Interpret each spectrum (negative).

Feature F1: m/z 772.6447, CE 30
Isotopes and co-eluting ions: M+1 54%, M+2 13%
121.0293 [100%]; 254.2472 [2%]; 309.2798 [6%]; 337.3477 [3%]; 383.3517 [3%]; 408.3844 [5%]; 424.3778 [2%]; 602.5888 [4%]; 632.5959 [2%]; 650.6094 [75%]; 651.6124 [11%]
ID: Unknown. Elutes at 18.3 min.

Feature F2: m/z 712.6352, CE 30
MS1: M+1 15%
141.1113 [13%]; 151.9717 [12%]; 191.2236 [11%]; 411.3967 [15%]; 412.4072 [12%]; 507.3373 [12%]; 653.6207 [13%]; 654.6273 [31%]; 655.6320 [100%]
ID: Unknown. Elutes at 18.3 min.

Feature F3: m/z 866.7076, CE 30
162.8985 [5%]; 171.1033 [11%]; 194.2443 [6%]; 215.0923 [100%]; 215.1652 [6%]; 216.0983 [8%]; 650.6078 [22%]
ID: Unassigned. Elutes at 18.3 min.

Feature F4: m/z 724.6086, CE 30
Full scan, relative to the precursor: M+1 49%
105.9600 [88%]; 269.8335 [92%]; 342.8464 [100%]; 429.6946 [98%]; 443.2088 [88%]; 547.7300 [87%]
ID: No confident match or formula. Elutes at 18.3 min.

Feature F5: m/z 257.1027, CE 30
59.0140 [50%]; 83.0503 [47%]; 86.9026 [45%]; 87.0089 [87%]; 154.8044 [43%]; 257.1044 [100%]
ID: The ion is C12H17O6-. Elutes at 18.4 min.
Peak assignments: 257.1044: precursor | 87.0089: C3H3O3- (C9H14O3 lost) | 83.0503: C5H7O- (C7H10O5 lost) | 59.0140: C2H3O2- (C10H14O4 lost)

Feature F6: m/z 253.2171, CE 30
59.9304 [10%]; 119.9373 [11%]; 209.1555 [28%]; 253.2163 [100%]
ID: The ion is C16H29O2-. May be an in-source fragment. Elutes at 18.3 min.
Peak assignments: 253.2163: precursor | 209.1555: C13H21O2- (C3H8 lost)

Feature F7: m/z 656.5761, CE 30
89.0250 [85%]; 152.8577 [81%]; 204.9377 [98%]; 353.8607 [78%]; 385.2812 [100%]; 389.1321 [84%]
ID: Unknown. Elutes at 18.3 min.

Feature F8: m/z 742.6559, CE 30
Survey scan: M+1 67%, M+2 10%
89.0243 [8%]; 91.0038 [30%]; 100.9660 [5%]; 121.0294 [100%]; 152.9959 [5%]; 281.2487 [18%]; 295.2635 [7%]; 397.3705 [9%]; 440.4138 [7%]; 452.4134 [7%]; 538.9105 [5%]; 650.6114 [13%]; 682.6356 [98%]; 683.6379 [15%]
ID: Lipid Cer 42:0;O4 (C42H85NO5, [M+CH3COO]-); chains and positions are not fixed. Elutes at 18.3 min.
Peak assignments: 682.6356: C42H84NO5- (C2H4O2 lost) | 295.2635: C19H35O2- | 281.2487: C18H33O2- | 121.0294: C7H5O2- | 91.0038: C2H3O4- | 89.0243: C3H5O3-

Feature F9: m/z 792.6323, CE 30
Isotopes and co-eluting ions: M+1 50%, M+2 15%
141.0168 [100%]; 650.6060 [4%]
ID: No confident match or formula. Elutes at 18.3 min.

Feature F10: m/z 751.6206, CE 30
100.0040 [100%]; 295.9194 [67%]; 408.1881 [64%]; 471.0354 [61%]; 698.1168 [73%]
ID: Unassigned. Elutes at 18.3 min.

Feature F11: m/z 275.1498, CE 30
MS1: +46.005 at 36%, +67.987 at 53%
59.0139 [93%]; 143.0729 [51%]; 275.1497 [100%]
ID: The ion is C13H23O6-. Elutes at 18.4 min.
Peak assignments: 275.1497: precursor | 59.0139: C2H3O2-

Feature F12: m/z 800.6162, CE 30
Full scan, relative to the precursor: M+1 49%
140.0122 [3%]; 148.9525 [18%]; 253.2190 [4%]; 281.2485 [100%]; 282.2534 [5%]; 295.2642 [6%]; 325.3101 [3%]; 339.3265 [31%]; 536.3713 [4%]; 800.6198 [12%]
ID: Lipid: PE 18:1_22:0 (C45H88NO8P, [M-H]-). Elutes at 18.2 min.
Peak assignments: 800.6198: precursor | 536.3713: C27H55NO7P- | 339.3265: C22H43O2- | 295.2642: C19H35O2- | 281.2485: C18H33O2- | 148.9525: C2NO5P-•

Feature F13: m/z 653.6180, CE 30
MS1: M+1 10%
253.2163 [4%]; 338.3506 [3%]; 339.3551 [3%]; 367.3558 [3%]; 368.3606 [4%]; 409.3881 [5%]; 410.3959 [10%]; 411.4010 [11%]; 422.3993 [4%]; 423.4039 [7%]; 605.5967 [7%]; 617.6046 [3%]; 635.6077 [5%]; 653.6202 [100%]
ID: Not annotated. Elutes at 18.3 min.

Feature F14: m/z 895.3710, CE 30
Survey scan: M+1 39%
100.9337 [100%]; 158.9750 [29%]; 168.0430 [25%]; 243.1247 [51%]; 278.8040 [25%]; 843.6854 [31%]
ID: Not annotated. Elutes at 18.2 min.

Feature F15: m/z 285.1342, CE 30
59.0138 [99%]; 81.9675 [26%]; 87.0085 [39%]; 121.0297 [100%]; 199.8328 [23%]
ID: The ion is C14H21O6-. Elutes at 18.4 min.
Peak assignments: 121.0297: C7H5O2- (C7H16O4 lost) | 87.0085: C3H3O3- (C11H18O3 lost) | 59.0138: C2H3O2-

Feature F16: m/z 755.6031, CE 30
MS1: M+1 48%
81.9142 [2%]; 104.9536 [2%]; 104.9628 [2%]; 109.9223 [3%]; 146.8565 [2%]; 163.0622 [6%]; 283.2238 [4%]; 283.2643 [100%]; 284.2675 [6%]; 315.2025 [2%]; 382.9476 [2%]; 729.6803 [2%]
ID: Unknown. Elutes at 18.4 min.

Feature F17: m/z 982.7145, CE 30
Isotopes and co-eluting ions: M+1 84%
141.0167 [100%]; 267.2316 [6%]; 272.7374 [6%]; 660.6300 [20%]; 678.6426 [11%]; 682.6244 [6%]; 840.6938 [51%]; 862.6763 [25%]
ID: No confident match or formula. Elutes at 18.4 min.

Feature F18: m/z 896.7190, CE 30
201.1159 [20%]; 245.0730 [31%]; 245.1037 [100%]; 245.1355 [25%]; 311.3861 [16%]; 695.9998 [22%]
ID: Unassigned. Elutes at 18.3 min.

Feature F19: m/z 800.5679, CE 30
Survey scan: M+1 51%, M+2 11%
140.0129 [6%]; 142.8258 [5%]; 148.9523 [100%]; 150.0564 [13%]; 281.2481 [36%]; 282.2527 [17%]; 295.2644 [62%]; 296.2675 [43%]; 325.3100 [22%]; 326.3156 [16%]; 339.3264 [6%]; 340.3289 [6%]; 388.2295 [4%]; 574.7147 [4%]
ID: No annotation. Elutes at 18.3 min.

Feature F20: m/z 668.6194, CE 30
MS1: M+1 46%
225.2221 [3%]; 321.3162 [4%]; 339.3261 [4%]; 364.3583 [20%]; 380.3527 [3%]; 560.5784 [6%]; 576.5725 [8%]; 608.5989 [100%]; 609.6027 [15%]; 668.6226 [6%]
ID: Lipid Cer 39:0;O2 (C39H79NO3, [M+CH3COO]-); chains and positions are not fixed. Elutes at 18.3 min.
Peak assignments: 668.6226: precursor | 608.5989: C39H78NO3- (C2H4O2 lost) | 576.5725: C38H74NO2- (C3H8O3 lost) | 560.5784: C38H74NO- (C3H8O4 lost) | 364.3583: C24H46NO- | 321.3162: C22H41O-

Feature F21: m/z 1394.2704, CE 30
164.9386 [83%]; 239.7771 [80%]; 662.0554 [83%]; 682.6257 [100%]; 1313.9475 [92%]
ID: No annotation. Elutes at 18.4 min.

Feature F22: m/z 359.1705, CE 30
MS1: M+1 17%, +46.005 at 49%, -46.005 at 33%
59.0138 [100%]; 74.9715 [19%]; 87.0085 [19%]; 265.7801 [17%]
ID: The ion is C17H27O8-. Elutes at 18.4 min.
Peak assignments: 87.0085: C3H3O3- | 59.0138: C2H3O2-

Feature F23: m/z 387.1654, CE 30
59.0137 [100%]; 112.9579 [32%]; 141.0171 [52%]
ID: The ion is C18H27O9-. Elutes at 18.3 min.
Peak assignments: 59.0137: C2H3O2-

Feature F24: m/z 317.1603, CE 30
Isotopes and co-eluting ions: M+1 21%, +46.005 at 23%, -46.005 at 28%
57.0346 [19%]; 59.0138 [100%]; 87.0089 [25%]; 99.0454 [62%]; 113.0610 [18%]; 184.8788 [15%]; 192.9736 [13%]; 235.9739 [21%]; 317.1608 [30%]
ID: Best ion formula, uncertain: C15H25O7-. Elutes at 18.4 min.
Peak assignments: 317.1608: precursor | 113.0610: C6H9O2- | 99.0454: C5H7O2- | 87.0089: C3H3O3- | 59.0138: C2H3O2- | 57.0346: C3H5O-

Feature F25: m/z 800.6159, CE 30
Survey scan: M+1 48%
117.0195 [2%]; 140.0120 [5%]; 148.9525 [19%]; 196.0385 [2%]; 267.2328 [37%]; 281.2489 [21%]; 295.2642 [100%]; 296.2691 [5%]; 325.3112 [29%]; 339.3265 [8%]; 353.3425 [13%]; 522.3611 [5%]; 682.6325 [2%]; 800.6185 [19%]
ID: Lipid: PE 40:1 (C45H88NO8P, [M-H]-). Elutes at 18.4 min.
Peak assignments: 800.6185: precursor | 353.3425: C23H45O2- | 339.3265: C22H43O2- | 325.3112: C21H41O2- | 295.2642: C19H35O2- | 281.2489: C18H33O2- | 267.2328: C17H31O2- | 148.9525: C2NO5P-• | 140.0120: C2H7NO4P-

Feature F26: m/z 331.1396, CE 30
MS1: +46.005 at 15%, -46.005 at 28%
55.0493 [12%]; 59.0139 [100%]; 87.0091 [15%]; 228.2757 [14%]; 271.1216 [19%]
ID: The ion is C15H23O8-. Elutes at 18.3 min.
Peak assignments: 87.0091: C3H3O3- | 59.0139: C2H3O2-

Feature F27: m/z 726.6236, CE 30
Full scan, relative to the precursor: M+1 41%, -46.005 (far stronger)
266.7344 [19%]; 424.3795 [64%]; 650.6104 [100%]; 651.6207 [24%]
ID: The ion is C43H84NO7-. This ion alone may not settle the call. Elutes at 18.3 min.
Peak assignments: 650.6104: C41H80NO4- (C2H4O3 lost) | 424.3795: C26H50NO3-

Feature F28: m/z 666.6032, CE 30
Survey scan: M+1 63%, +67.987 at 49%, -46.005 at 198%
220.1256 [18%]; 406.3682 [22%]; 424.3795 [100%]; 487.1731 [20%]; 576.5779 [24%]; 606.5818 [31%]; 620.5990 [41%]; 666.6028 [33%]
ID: The ion is C41H80NO5-. Elutes at 18.3 min.
Peak assignments: 666.6028: precursor | 620.5990: C40H78NO3- (CH2O2 lost) | 606.5818: C39H76NO3- (C2H4O2 lost) | 424.3795: C26H50NO3- | 406.3682: C26H48NO2-

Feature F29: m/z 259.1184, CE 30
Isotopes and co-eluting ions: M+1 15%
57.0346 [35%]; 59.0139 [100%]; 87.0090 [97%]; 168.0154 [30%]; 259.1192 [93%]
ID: The ion is C12H19O6-. Elutes at 18.3 min.
Peak assignments: 259.1192: precursor | 87.0090: C3H3O3- (C9H16O3 lost) | 59.0139: C2H3O2- | 57.0346: C3H5O-

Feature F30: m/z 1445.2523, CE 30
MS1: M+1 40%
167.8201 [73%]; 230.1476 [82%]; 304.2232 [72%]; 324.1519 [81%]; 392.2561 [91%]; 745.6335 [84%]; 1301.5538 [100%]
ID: No confident match or formula. Elutes at 18.3 min.

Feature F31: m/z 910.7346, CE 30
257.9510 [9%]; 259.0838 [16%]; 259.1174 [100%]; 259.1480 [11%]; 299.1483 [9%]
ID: No annotation. Elutes at 18.3 min.

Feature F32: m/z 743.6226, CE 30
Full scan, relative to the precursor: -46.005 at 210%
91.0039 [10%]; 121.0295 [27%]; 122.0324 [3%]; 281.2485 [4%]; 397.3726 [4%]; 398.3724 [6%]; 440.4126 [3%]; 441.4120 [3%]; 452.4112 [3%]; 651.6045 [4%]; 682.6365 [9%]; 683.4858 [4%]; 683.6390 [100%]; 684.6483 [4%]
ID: Unknown. Elutes at 18.3 min.

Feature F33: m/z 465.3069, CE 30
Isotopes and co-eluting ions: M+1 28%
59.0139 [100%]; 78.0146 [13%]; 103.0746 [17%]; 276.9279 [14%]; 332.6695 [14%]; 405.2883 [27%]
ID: Not annotated. Elutes at 18.3 min.

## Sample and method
Source: Caenorhabditis elegans
Instrument: Thermo Orbitrap ID-X Tribrid
Material: whole worms (day 1 adults)
Time: day 1 adult
Genotype: wild type
Medium: NGM plates with OP50, 51 mM NaCl
Method: negative mode lipidomics, C18
Sample metadata: sample source: C.Elegans tissue
Data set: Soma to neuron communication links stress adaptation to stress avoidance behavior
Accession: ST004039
